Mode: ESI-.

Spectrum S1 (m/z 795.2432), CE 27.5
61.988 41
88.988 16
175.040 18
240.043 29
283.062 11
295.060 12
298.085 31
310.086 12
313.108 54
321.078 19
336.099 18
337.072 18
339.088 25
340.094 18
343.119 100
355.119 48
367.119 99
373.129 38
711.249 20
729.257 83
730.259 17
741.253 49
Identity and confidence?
No confident match or formula.

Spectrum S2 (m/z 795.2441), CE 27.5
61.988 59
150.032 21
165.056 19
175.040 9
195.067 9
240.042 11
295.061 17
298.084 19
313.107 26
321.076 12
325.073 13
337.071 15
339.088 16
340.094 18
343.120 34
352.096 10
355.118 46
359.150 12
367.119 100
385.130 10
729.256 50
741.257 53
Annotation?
No annotation.

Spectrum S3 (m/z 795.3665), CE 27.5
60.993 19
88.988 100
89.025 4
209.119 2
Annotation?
Unassigned.

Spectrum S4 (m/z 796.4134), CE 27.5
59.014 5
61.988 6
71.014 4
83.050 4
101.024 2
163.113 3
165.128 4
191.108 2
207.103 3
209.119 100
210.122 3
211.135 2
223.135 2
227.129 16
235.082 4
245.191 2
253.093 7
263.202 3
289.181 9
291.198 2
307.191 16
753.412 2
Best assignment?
No confident match or formula.

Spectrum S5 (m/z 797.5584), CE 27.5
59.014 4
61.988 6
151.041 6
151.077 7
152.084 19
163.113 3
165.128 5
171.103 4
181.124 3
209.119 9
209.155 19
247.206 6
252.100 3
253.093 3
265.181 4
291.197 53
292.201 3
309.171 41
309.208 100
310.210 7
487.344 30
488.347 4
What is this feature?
No confident match or formula.

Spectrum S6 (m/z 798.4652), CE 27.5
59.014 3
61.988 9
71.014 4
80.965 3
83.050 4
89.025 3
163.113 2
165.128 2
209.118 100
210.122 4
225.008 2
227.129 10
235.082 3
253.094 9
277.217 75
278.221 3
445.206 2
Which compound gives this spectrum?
Not annotated.

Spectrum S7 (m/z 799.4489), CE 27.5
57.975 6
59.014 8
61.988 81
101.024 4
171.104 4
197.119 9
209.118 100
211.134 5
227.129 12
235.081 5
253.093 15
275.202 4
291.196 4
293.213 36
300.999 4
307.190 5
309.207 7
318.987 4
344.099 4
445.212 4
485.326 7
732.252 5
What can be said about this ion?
No confident match or formula.

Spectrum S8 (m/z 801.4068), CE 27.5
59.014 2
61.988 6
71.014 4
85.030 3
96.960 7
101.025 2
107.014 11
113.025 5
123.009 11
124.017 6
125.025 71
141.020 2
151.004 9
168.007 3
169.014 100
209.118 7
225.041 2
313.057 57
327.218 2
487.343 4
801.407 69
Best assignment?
Ion C43H61O14-, likely [M-H]- of C43H62O14; structure open.
Peak formulas, by exact mass: 113.025 C5H5O3-; 125.025 C6H5O3-; 169.014 C7H5O5-; 209.118 C12H17O3-; 313.057 C13H13O9-; 801.407 precursor

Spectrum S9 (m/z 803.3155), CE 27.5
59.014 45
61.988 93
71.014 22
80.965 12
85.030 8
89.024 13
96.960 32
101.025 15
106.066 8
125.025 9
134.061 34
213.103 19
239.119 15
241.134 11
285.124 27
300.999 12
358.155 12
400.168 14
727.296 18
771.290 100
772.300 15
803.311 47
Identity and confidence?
Ion formula C41H47N4O13-; adduct and structure open.
Peak formulas, by exact mass: 59.014 C2H3O2-; 71.014 C3H3O2-; 85.030 C4H5O2-; 89.024 C3H5O3-; 101.025 C4H5O3-; 106.066 C7H8N-; 125.025 C6H5O3-; 134.061 C8H8NO-; 213.103 C13H13N2O-; 239.119 C15H15N2O-; 241.134 C15H17N2O-; 285.124 C16H17N2O3-; 358.155 C19H22N2O5-•; 771.290 C40H43N4O12- (loss of CH4O); 772.300 C40H44N4O12-•; 803.311 precursor

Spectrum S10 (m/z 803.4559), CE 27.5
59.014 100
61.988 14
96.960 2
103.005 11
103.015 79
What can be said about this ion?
Not annotated.

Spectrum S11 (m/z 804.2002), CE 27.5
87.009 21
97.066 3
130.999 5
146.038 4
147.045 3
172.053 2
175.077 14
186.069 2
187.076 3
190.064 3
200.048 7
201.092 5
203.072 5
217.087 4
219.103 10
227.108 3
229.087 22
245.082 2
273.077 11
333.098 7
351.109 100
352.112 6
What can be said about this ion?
Not annotated.

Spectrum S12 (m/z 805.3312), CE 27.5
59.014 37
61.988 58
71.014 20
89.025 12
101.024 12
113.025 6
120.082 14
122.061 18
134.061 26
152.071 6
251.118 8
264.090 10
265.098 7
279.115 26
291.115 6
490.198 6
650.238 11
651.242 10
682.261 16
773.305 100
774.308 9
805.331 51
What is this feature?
Ion formula C41H49N4O13-; adduct and structure open.
Peak formulas, by exact mass: 59.014 C2H3O2-; 71.014 C3H3O2-; 89.025 C3H5O3-; 101.024 C4H5O3-; 113.025 C5H5O3-; 120.082 C8H10N-; 122.061 C7H8NO-; 134.061 C8H8NO-; 152.071 C8H10NO2-; 251.118 C16H15N2O-; 265.098 C16H13N2O2-; 279.115 C17H15N2O2-; 291.115 C18H15N2O2-; 490.198 C27H28N3O6-; 650.238 C33H36N3O11- (loss of C8H13NO2); 651.242 C33H37N3O11-•; 682.261 C34H40N3O12- (loss of C7H9NO); 773.305 C40H45N4O12- (loss of CH4O); 805.331 precursor

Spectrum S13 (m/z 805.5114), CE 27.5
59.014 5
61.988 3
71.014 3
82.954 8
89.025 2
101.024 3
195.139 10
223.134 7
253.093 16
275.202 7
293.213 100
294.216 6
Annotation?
No confident match or formula.

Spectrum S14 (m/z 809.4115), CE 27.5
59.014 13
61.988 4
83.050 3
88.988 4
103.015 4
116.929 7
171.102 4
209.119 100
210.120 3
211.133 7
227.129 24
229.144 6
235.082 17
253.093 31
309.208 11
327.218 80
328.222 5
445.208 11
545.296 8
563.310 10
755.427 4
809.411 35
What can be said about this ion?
No annotation.

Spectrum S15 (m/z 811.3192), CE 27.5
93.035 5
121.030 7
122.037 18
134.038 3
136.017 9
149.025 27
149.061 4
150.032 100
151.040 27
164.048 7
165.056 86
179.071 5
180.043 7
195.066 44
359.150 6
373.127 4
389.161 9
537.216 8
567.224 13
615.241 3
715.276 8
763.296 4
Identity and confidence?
Ion C42H51O16-, likely [M-H]- of C42H52O16; structure open.
Peak formulas, by exact mass: 93.035 C6H5O-; 121.030 C7H5O2-; 122.037 C7H6O2-•; 149.025 C8H5O3-; 149.061 C9H9O2-; 150.032 C8H6O3-•; 151.040 C8H7O3-; 165.056 C9H9O3-; 179.071 C10H11O3-; 195.066 C10H11O4-; 359.150 C20H23O6-; 389.161 C21H25O7-; 537.216 C30H33O9-; 567.224 C31H35O10-; 715.276 C40H43O12- (loss of C2H8O4)

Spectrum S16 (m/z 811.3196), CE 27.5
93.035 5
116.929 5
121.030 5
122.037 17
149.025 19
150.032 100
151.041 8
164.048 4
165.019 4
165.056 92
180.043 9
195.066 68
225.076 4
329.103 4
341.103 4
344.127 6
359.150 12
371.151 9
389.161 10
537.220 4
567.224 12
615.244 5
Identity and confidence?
Ion C42H51O16-, likely [M-H]- of C42H52O16; structure open.
Peak formulas, by exact mass: 93.035 C6H5O-; 121.030 C7H5O2-; 122.037 C7H6O2-•; 149.025 C8H5O3-; 150.032 C8H6O3-•; 151.041 C8H7O3-; 165.019 C8H5O4-; 165.056 C9H9O3-; 195.066 C10H11O4-; 329.103 C18H17O6-; 341.103 C19H17O6-; 359.150 C20H23O6-; 371.151 C21H23O6-; 389.161 C21H25O7-; 537.220 C23H37O14-; 567.224 C31H35O10-; 615.244 C32H39O12- (loss of C10H12O4)

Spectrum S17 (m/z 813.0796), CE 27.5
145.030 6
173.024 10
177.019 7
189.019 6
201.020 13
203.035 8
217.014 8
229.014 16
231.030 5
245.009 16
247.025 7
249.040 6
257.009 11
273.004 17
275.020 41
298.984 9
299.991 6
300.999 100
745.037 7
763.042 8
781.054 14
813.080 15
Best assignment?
Ion C35H25O23-, likely [M-H]- of C35H26O23; structure open. Class: Tannins.
Peak formulas, by exact mass: 145.030 C9H5O2-; 177.019 C9H5O4-; 203.035 C11H7O4-; 231.030 C12H7O5-; 247.025 C12H7O6-; 249.040 C12H9O6-; 275.020 C13H7O7-; 763.042 C34H19O21- (loss of CH6O2); 781.054 C34H21O22- (loss of CH4O); 813.080 precursor

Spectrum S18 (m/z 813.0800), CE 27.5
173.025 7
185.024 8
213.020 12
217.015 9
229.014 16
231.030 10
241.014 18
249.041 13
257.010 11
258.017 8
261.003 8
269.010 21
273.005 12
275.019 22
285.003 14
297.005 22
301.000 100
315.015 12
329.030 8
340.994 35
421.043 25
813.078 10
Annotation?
Ion C35H25O23-, likely [M-H]- of C35H26O23; structure open.
Peak formulas, by exact mass: 231.030 C12H7O5-; 249.041 C12H9O6-; 275.019 C13H7O7-; 329.030 C16H9O8-; 421.043 C18H13O12-; 813.078 precursor

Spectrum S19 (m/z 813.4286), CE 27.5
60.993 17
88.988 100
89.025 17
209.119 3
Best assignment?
Not annotated.

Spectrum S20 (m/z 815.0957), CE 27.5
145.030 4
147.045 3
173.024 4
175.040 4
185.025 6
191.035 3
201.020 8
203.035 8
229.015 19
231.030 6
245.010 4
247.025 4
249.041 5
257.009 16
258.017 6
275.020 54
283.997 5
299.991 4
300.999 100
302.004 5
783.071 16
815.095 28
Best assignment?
Ion C35H27O23-, likely [M-H]- of C35H28O23; structure open.
Peak formulas, by exact mass: 145.030 C9H5O2-; 203.035 C11H7O4-; 231.030 C12H7O5-; 249.041 C12H9O6-; 275.020 C13H7O7-; 783.071 C34H23O22- (loss of CH4O); 815.095 precursor

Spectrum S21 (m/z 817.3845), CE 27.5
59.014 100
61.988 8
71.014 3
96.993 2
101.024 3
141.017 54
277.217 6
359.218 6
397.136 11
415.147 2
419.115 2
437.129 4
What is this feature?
No confident match or formula.

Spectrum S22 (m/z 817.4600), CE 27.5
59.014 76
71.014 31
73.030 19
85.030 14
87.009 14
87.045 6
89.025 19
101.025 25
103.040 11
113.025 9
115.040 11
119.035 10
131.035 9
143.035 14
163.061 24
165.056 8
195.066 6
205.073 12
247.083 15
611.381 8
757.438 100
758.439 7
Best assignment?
Ion C41H69O16-, likely [M+CH3COO]- of C39H66O14; structure open.
Peak formulas, by exact mass: 59.014 C2H3O2-; 71.014 C3H3O2-; 73.030 C3H5O2-; 85.030 C4H5O2-; 87.009 C3H3O3-; 87.045 C4H7O2-; 89.025 C3H5O3-; 101.025 C4H5O3-; 103.040 C4H7O3-; 113.025 C5H5O3-; 115.040 C5H7O3-; 119.035 C4H7O4-; 131.035 C5H7O4-; 143.035 C6H7O4-; 163.061 C6H11O5-; 165.056 C9H9O3-; 195.066 C10H11O4-; 205.073 C8H13O6-; 247.083 C10H15O7-; 611.381 C33H55O10-; 757.438 C39H65O14- (loss of C2H4O2)

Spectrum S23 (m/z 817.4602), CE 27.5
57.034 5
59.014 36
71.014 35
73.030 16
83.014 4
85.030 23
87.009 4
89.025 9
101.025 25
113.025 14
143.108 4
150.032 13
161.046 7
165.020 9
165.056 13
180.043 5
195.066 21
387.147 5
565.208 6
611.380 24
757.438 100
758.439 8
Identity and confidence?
Ion C41H69O16-, likely [M+CH3COO]- of C39H66O14; structure open.
Peak formulas, by exact mass: 57.034 C3H5O-; 59.014 C2H3O2-; 71.014 C3H3O2-; 73.030 C3H5O2-; 83.014 C4H3O2-; 85.030 C4H5O2-; 87.009 C3H3O3-; 89.025 C3H5O3-; 101.025 C4H5O3-; 113.025 C5H5O3-; 143.108 C8H15O2-; 150.032 C8H6O3-•; 161.046 C6H9O5-; 165.020 C8H5O4-; 165.056 C9H9O3-; 195.066 C10H11O4-; 387.147 C21H23O7-; 611.380 C33H55O10-; 757.438 C39H65O14- (loss of C2H4O2)

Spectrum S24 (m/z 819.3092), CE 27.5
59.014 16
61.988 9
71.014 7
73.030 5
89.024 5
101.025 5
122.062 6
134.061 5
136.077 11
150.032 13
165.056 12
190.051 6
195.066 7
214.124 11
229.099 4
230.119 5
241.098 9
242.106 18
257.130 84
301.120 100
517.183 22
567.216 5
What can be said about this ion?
Ion formula C41H47N4O14-; adduct and structure open. Class: Tetrapyrroles and derivatives.
Peak formulas, by exact mass: 59.014 C2H3O2-; 71.014 C3H3O2-; 73.030 C3H5O2-; 89.024 C3H5O3-; 101.025 C4H5O3-; 122.062 C7H8NO-; 134.061 C8H8NO-; 136.077 C8H10NO-; 150.032 C8H6O3-•; 165.056 C9H9O3-; 190.051 C10H8NO3-; 195.066 C10H11O4-; 214.124 C14H16NO-; 229.099 C13H13N2O2-; 230.119 C14H16NO2-; 241.098 C14H13N2O2-; 242.106 C14H14N2O2-•; 257.130 C15H17N2O2-; 301.120 C16H17N2O4-; 517.183 C25H29N2O10-

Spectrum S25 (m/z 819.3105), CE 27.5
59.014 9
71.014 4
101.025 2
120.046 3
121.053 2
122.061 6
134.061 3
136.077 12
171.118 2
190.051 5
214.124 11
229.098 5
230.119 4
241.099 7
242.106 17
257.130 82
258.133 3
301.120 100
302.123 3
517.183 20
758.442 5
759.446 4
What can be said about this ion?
Ion formula C41H47N4O14-; adduct and structure open.
Peak formulas, by exact mass: 59.014 C2H3O2-; 71.014 C3H3O2-; 122.061 C7H8NO-; 136.077 C8H10NO-; 190.051 C10H8NO3-; 214.124 C14H16NO-; 229.098 C13H13N2O2-; 230.119 C14H16NO2-; 241.099 C14H13N2O2-; 242.106 C14H14N2O2-•; 257.130 C15H17N2O2-; 301.120 C16H17N2O4-; 517.183 C25H29N2O10-

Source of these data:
Source given for the study: Stachyurus yunnanensis
Mass spectrometer: Q Exactive
Dataset: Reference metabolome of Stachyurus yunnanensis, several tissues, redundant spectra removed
